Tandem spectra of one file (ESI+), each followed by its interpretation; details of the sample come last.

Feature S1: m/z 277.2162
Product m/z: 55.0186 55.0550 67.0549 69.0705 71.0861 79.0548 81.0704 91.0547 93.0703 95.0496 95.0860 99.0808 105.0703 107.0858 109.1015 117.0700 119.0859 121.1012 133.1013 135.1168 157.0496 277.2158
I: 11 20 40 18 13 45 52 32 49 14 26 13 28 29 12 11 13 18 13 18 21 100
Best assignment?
The ion is C18H29O2+. Estimated probability 1.00. Retention 2.6 min.
Annotated peaks: 277.2158 = precursor; 135.1168 = C10H15+ (C8H14O2 lost); 133.1013 = C10H13+ (C8H16O2 lost); 121.1012 = C9H13+ (C9H16O2 lost); 119.0859 = C9H11+ (C9H18O2 lost); 117.0700 = C9H9+ (C9H20O2 lost); 109.1015 = C8H13+ (C10H16O2 lost); 107.0858 = C8H11+ (C10H18O2 lost); 105.0703 = C8H9+ (C10H20O2 lost); 99.0808 = C6H11O+ (C12H18O lost); 95.0860 = C7H11+ (C11H18O2 lost); 95.0496 = C6H7O+ (C12H22O lost); 93.0703 = C7H9+ (C11H20O2 lost); 91.0547 = C7H7+ (C11H22O2 lost); 81.0704 = C6H9+ (C12H20O2 lost); 79.0548 = C6H7+ (C12H22O2 lost); 71.0861 = C5H11+; 69.0705 = C5H9+; 67.0549 = C5H7+; 55.0550 = C4H7+; 55.0186 = C3H3O+

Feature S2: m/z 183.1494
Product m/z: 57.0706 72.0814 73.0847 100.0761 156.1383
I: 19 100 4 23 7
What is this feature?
The ion is C10H19N2O+. Estimated probability 1.00. Retention 2.4 min.
Annotated peaks: 156.1383 = C9H18NO+ (HCN lost); 100.0761 = C5H10NO+ (C5H9N lost); 72.0814 = C4H10N+ (C6H9NO lost); 57.0706 = C4H9+ (C6H10N2O lost)

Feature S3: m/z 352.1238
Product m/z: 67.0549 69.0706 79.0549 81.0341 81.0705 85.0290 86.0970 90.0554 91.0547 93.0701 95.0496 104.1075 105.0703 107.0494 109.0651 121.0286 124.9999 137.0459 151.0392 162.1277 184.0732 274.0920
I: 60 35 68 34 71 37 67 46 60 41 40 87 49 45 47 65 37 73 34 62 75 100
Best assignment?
Precursor ion composition C13H22NO10+; no structure assigned. Retention 2.4 min.
Annotated peaks: 274.0920 = C11H16NO7+ (C2H6O3 lost); 184.0732 = C9H12O4+•; 162.1277 = C11H16N+ (C2H6O10 lost); 151.0392 = C8H7O3+; 137.0459 = C4H9O5+; 121.0286 = C7H5O2+; 109.0651 = C7H9O+; 107.0494 = C7H7O+; 105.0703 = C8H9+; 104.1075 = C5H14NO+; 95.0496 = C6H7O+; 93.0701 = C7H9+; 91.0547 = C7H7+; 90.0554 = C3H8NO2+; 86.0970 = C5H12N+; 85.0290 = C4H5O2+; 81.0705 = C6H9+; 81.0341 = C5H5O+; 79.0549 = C6H7+; 69.0706 = C5H9+; 67.0549 = C5H7+

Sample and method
Source: Mus musculus
Acquired on: Q Exactive
Study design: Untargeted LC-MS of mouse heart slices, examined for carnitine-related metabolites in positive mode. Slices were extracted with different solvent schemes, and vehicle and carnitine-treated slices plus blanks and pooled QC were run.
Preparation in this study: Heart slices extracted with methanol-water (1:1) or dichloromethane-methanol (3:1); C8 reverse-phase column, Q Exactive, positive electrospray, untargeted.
Latitude and longitude as deposited: 35.19 N, 97.44 W
Material: heart slices
Extract: methanol-water (1:1)
Method: C8 column, positive mode, Q Exactive
Dataset: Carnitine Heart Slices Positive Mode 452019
